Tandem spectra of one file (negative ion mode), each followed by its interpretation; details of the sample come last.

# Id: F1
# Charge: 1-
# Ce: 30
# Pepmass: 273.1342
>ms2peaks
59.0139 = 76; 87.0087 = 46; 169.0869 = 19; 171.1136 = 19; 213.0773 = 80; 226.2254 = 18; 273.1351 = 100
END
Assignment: Composition C13H21O6-; not identified further. Confidence 1.00. Observed at 205 s.
Peak assignments: 273.1351 C13H21O6- precursor; 213.0773 C10H13O5-; 169.0869 C9H13O3-; 87.0087 C3H3O3-; 59.0139 C2H3O2-

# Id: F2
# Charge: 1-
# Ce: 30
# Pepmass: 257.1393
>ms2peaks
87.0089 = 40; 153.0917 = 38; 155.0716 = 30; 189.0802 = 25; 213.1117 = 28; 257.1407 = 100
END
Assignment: Composition C13H21O5-; not identified further. Confidence 0.93. Observed at 205 s.
Peak assignments: 257.1407 C13H21O5- precursor; 155.0716 C8H11O3-; 153.0917 C9H13O2-; 87.0089 C3H3O3-

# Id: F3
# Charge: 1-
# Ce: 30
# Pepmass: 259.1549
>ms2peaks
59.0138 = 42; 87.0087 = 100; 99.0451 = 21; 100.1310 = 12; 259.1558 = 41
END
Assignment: Composition C13H23O5-; not identified further. Confidence 0.99. Observed at 205 s.
Peak assignments: 259.1558 C13H23O5- precursor; 99.0451 C5H7O2-; 87.0087 C3H3O3-; 59.0138 C2H3O2-

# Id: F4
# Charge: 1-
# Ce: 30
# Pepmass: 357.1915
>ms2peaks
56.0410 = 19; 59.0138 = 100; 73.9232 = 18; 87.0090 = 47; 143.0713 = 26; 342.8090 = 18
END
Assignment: Composition C18H29O7-; not identified further. Confidence 0.99. Observed at 206 s.
Peak assignments: 143.0713 C7H11O3-; 87.0090 C3H3O3-; 59.0138 C2H3O2-

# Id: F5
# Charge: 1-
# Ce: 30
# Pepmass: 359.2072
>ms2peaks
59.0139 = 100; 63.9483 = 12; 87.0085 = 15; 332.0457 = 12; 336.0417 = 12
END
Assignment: Composition C18H31O7-; not identified further. Confidence 0.91. Observed at 206 s.
Peak assignments: 87.0085 C3H3O3-; 59.0139 C2H3O2-

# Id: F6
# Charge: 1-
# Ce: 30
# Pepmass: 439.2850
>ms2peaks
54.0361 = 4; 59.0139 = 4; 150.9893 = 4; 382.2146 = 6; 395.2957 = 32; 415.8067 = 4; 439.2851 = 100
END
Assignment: Ion C28H39O4-, likely [M-H]- of C28H40O4; structure open. Confidence 0.92. Observed at 207 s.
Peak assignments: 439.2851 C28H39O4- precursor; 395.2957 C27H39O2-; 382.2146 C24H30O4-•; 59.0139 C2H3O2-

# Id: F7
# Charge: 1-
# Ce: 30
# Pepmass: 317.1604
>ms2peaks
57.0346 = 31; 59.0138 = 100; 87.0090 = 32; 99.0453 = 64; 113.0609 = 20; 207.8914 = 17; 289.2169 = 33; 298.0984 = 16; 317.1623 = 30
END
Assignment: Composition C15H25O7-; not identified further. Confidence 0.94. Observed at 207 s.
Peak assignments: 317.1623 C15H25O7- precursor; 113.0609 C6H9O2-; 99.0453 C5H7O2-; 87.0090 C3H3O3-; 59.0138 C2H3O2-; 57.0346 C3H5O-

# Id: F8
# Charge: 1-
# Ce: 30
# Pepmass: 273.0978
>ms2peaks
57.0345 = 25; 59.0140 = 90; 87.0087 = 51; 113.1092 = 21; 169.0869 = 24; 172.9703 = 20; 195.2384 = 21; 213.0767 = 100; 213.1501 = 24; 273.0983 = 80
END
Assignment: Composition C12H17O7-; not identified further. Confidence 0.99. Observed at 207 s.
Peak assignments: 273.0983 C12H17O7- precursor; 213.0767 C10H13O5-; 169.0869 C9H13O3-; 87.0087 C3H3O3-; 59.0140 C2H3O2-; 57.0345 C3H5O-

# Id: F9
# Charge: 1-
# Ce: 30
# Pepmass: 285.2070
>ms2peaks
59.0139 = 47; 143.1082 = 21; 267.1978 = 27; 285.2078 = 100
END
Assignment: Composition C16H29O4-; not identified further. Confidence 0.99. Observed at 207 s.
Peak assignments: 285.2078 C16H29O4- precursor; 143.1082 C8H15O2-; 59.0139 C2H3O2-

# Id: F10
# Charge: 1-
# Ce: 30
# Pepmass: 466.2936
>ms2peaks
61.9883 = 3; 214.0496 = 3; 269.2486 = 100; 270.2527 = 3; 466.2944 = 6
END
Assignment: Lipid: LPE 17:0 (C22H46NO7P, [M-H]-). Observed at 208 s.
Peak assignments: 466.2944 C22H45NO7P- precursor; 269.2486 C17H33O2-

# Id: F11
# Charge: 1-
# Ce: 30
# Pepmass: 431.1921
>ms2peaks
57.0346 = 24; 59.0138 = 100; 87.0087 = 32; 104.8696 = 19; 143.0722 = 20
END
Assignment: Composition C20H31O10-; not identified further. Confidence 0.92. Observed at 208 s.
Peak assignments: 143.0722 C7H11O3-; 87.0087 C3H3O3-; 59.0138 C2H3O2-; 57.0346 C3H5O-

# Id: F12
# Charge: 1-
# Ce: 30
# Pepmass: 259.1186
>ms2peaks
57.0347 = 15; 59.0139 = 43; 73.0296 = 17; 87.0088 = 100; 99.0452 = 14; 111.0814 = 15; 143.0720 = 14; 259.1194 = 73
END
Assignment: Composition C12H19O6-; not identified further. Confidence 1.00. Observed at 209 s.
Peak assignments: 259.1194 C12H19O6- precursor; 143.0720 C7H11O3-; 111.0814 C7H11O-; 99.0452 C5H7O2-; 87.0088 C3H3O3-; 73.0296 C3H5O2-; 59.0139 C2H3O2-; 57.0347 C3H5O-

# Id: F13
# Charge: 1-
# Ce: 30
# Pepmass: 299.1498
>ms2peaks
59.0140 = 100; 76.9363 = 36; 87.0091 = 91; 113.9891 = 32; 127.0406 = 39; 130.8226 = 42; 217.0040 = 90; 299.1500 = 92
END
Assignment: Composition C15H23O6-; not identified further. This ion alone may not settle the call. Confidence 0.97. Observed at 209 s.
Peak assignments: 299.1500 C15H23O6- precursor; 127.0406 C6H7O3-; 87.0091 C3H3O3-; 59.0140 C2H3O2-

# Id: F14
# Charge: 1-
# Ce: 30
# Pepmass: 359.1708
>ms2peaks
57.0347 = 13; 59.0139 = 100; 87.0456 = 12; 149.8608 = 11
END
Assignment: Composition C17H27O8-; not identified further. Confidence 0.99. Observed at 209 s.
Peak assignments: 87.0456 C4H7O2-; 59.0139 C2H3O2-; 57.0347 C3H5O-

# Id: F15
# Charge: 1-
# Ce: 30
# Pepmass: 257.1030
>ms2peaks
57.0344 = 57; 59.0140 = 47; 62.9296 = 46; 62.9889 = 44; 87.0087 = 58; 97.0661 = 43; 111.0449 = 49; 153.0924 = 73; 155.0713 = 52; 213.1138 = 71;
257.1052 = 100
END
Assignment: Composition C12H17O6-; not identified further. Confidence 0.99. Observed at 209 s.
Peak assignments: 257.1052 C12H17O6- precursor; 213.1138 C11H17O4-; 155.0713 C8H11O3-; 153.0924 C9H13O2-; 111.0449 C6H7O2-; 97.0661 C6H9O-; 87.0087 C3H3O3-; 59.0140 C2H3O2-; 57.0344 C3H5O-

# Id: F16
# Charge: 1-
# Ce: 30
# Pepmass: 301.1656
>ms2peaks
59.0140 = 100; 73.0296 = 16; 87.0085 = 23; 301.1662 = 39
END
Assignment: Composition C15H25O6-; not identified further. Confidence 1.00. Observed at 209 s.
Peak assignments: 301.1662 C15H25O6- precursor; 87.0085 C3H3O3-; 73.0296 C3H5O2-; 59.0140 C2H3O2-

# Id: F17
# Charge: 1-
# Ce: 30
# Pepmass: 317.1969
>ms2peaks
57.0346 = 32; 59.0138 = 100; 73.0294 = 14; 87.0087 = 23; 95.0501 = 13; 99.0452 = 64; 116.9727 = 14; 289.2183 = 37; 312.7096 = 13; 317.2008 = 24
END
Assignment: Composition C16H29O6-; not identified further. Confidence 0.98. Observed at 209 s.
Peak assignments: 317.2008 C16H29O6- precursor; 99.0452 C5H7O2-; 95.0501 C6H7O-; 87.0087 C3H3O3-; 73.0294 C3H5O2-; 59.0138 C2H3O2-; 57.0346 C3H5O-

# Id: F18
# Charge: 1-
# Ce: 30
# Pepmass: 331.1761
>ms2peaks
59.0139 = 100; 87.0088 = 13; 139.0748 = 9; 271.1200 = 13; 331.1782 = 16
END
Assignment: Composition C16H27O7-; not identified further. Confidence 0.98. Observed at 209 s.
Peak assignments: 331.1782 C16H27O7- precursor; 87.0088 C3H3O3-; 59.0139 C2H3O2-

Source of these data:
Organism or sample type: Caenorhabditis elegans
Acquired on: Thermo Orbitrap ID-X Tribrid
Sample: time: day 1 adult; material: whole worms (day 1 adults); genotype: wild type; method: negative mode lipidomics, C18; medium: NGM plates with OP50, 51 mM NaCl; chromatography: Reversed phase; Thermo Accucore Vanquish C18+ UHPLC (100 x 2.1mm, 1.5um)
Dataset: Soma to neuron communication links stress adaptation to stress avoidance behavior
